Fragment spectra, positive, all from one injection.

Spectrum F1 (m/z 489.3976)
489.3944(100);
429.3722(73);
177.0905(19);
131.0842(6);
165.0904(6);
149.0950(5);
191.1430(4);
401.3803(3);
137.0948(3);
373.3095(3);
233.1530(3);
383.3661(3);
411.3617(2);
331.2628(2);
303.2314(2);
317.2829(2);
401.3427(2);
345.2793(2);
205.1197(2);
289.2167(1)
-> The ion is C31H53O4+. tR 5.8 min.
Assigned peaks: 489.3944 C31H53O4+ precursor; 429.3722 C29H49O2+ loss of C2H4O2; 401.3803 C28H49O+ loss of C3H4O3; 191.1430 C13H19O+; 177.0905 C11H13O2+; 165.0904 C10H13O2+; 149.0950 C10H13O+

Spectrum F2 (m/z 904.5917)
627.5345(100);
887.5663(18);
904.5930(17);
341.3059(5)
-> Fragments are those of a phosphatidylinositol. Mass fits PI 38:4, C47H83O13P, as [M+NH4]+. Only the total of carbons and double bonds is known. tR 5.9 min.
Assigned peaks: 904.5930 C47H87NO13P+ precursor; 887.5663 C47H84O13P+ loss of NH3; 627.5345 C41H71O4+; 341.3059 C21H41O3+

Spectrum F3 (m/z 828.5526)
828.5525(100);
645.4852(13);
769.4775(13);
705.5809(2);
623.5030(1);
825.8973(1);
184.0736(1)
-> Ion C46H80NNaO8P+, likely [M+Na]+ of C46H80NO8P; structure open. Likely class: Glycerophospholipids. tR 6.0 min.
Assigned peaks: 828.5525 C46H80NNaO8P+ precursor; 769.4775 C43H71NaO8P+ loss of C3H9N; 705.5809 C45H78NaO4+ loss of CH2NO4P

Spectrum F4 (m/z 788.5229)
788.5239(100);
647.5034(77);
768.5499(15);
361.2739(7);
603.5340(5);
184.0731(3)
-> [M+H]+ of PE 40:8, C45H74NO8P (rule-based lipid annotation). tR 6.0 min.
Assigned peaks: 788.5239 C45H75NO8P+ precursor; 647.5034 C43H67O4+ loss of C2H8NO4P; 603.5340 C39H71O4+ loss of C6H4NO4P; 361.2739 C23H37O3+

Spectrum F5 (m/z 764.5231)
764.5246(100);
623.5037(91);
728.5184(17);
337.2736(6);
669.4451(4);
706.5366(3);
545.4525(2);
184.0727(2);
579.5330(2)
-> PE 38:6, C43H74NO8P, [M+H]+; phosphatidylethanolamine by its class-specific fragments. tR 6.1 min.
Assigned peaks: 764.5246 C43H75NO8P+ precursor; 623.5037 C41H67O4+ loss of C2H8NO4P; 337.2736 C21H37O3+

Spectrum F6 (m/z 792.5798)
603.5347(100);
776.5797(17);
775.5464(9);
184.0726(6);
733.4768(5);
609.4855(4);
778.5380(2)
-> Lipid: PG 36:2 (C42H79O10P, [M+NH4]+). tR 6.1 min.
Assigned peaks: 775.5464 C42H80O10P+ loss of NH3; 603.5347 C39H71O4+ loss of C3H12NO6P

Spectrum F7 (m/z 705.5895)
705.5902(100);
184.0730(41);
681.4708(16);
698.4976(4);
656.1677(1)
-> Level 3: SM 34:0;O2 | C39H81N2O6P | [M+H]+. Sum composition; the individual chains are not resolved. tR 6.2 min.
Assigned peaks: 705.5902 C39H82N2O6P+ precursor; 184.0730 C5H15NO4P+

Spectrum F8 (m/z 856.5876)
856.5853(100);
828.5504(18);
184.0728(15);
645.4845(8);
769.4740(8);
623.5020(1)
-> phosphatidylcholine; PC 42:9; C50H82NO8P; [M+H]+. tR 6.2 min.
Assigned peaks: 856.5853 C50H83NO8P+ precursor; 828.5504 C48H79NO8P+ loss of C2H4; 184.0728 C5H15NO4P+

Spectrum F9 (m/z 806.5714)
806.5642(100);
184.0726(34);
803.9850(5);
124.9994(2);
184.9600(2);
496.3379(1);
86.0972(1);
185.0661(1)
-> PC 38:6, C46H80NO8P, [M+H]+; phosphatidylcholine by its class-specific fragments. Only the total of carbons and double bonds is known. tR 6.2 min.
Assigned peaks: 806.5642 C46H81NO8P+ precursor; 184.0726 C5H15NO4P+; 124.9994 C2H6O4P+

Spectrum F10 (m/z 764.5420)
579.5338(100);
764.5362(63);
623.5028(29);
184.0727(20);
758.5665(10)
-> phosphatidylserine; PS 34:0; C40H78NO10P; [M+H]+. tR 6.3 min.
Assigned peaks: 764.5362 C40H79NO10P+ precursor; 623.5028 C34H72O7P+ loss of C6H7NO3; 579.5338 C37H71O4+ loss of C3H8NO6P

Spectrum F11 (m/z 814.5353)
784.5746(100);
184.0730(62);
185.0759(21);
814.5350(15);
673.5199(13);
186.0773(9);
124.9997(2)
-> Precursor ion composition C47H77NO8P+; no structure assigned. tR 6.3 min.
Assigned peaks: 814.5350 C47H77NO8P+ precursor; 673.5199 C45H69O4+ loss of C2H8NO4P; 184.0730 C5H15NO4P+

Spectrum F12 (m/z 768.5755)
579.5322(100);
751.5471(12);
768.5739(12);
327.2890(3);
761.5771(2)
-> [M+NH4]+ of PG 34:0, C40H79O10P (rule-based lipid annotation). Sum composition; the individual chains are not resolved. tR 6.3 min.
Assigned peaks: 768.5739 C40H83NO10P+ precursor; 751.5471 C40H80O10P+ loss of NH3; 579.5322 C37H71O4+ loss of C3H12NO6P

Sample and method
Organism: Mus musculus
Study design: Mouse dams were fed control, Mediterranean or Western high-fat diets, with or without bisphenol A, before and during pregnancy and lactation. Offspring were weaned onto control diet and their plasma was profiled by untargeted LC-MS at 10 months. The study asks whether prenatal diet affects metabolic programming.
Time: 10 months
Material: plasma
Treatment: maternal Mediterranean diet plus BPA
Data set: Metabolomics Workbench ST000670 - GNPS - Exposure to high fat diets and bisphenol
